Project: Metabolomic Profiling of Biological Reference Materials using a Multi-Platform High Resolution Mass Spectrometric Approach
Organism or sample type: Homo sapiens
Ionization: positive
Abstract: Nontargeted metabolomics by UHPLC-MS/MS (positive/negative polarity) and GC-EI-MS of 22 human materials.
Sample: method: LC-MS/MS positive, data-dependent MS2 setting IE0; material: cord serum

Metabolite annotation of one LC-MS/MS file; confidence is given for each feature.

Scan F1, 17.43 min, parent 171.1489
72.0444 ... 27 = C3H6NO+ (loss of C6H13N) / 83.0857 ... 5 = C6H11+ (loss of C3H8N2O) / 89.0709 ... 62 = C3H9N2O+ (loss of C6H10) / 171.1492 ... 100 = C9H19N2O+ precursor
Interpretation: C9H19N2O+; most likely C9H18N2O as [M+H]+. No structure assigned. Confidence 0.90.
Ranked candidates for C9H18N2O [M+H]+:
  3-Cyclohexyl-1,1-dimethylurea, CN(C)C(=O)NC1CCCCC1 28%
  none of these 72%

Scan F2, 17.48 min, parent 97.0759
55.0545 ... 3 = C4H7+ (loss of CH2N2) / 56.0497 ... 21 = C3H6N+ (loss of C2H3N) / 57.0574 ... 3 / 68.0494 ... 2 = C4H6N+ (loss of CH3N) /
70.0652 ... 17 = C4H8N+ (loss of HCN) / 70.9637 ... 2 / 80.0495 ... 9 = C5H6N+ (loss of NH3) / 82.0524 ... 6 /
97.0760 ... 100 = C5H9N2+ precursor
Interpretation: The ion is C5H9N2+. Confidence 1.00.

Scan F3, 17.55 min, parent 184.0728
60.0809 ... 6 = C3H10N+ / 86.0963 ... 25 = C5H12N+ (loss of H3PO4) / 98.9839 ... 1 = H4O4P+ (loss of C5H11N) / 104.1065 ... 1 /
118.9673 ... 3 / 119.9680 ... 3 / 124.9998 ... 13 = C2H6O4P+ (loss of C3H9N) / 141.9839 ... 1 /
142.9849 ... 2 / 162.9577 ... 1 / 184.0733 ... 100 = C5H15NO4P+ precursor
Interpretation: The ion is C5H15NO4P+. Confidence 1.00.

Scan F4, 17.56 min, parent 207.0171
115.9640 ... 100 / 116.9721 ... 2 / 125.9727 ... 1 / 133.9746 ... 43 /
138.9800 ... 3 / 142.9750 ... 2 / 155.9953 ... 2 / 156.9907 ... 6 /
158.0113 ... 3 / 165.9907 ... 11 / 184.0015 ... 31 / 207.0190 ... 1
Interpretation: No confident match or formula.

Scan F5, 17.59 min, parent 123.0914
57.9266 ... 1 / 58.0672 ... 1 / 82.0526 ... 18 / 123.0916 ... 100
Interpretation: C7H11N2+; most likely C7H10N2 as [M+H]+. No structure assigned. Confidence 0.91.

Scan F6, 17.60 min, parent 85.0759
57.0451 ... 4 = C2H5N2+ (loss of C2H4) / 58.0654 ... 15 = C3H8N+ (loss of HCN) / 68.0495 ... 28 = C4H6N+ (loss of NH3) / 85.0760 ... 100 = C4H9N2+ precursor
Interpretation: The ion is C4H9N2+. Confidence 1.00.
Ranked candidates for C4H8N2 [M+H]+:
  4-aminobutanenitrile, N#CCCCN 23%
  3,4-dihydro-2H-pyrrol-5-amine, NC1=NCCC1 4%
  none of these 73%

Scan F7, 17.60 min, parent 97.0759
50.9481 ... 1 / 54.0342 ... 1 = C3H4N+ (loss of C2H5N) / 55.0546 ... 1 = C4H7+ (loss of CH2N2) / 56.0498 ... 22 = C3H6N+ (loss of C2H3N) /
57.0576 ... 2 / 68.0495 ... 2 = C4H6N+ (loss of CH3N) / 70.0652 ... 19 = C4H8N+ (loss of HCN) / 80.0494 ... 7 = C5H6N+ (loss of NH3) /
82.0524 ... 6 / 97.0760 ... 100 = C5H9N2+ precursor
Interpretation: The ion is C5H9N2+. Confidence 1.00.

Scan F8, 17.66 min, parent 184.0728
60.0811 ... 8 = C3H10N+ protonated trimethylamine / 85.8840 ... 1 / 86.0964 ... 24 = C5H12N+ (loss of H3PO4) / 111.9788 ... 1 /
118.9673 ... 3 / 119.9677 ... 1 / 124.9997 ... 12 = C2H6O4P+ (loss of C3H9N) / 142.9855 ... 2 /
184.0733 ... 100 = C5H15NO4P+ precursor
Interpretation: Phosphocholine, C[N+](C)(C)CCOP(=O)([O-])O; C5H15NO4P, [M]+. No standard was run. Confidence 0.94.
Ranked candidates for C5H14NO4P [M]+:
  Phosphocholine, C[N+](C)(C)CCOP(=O)([O-])O 94%
  none of these 6%
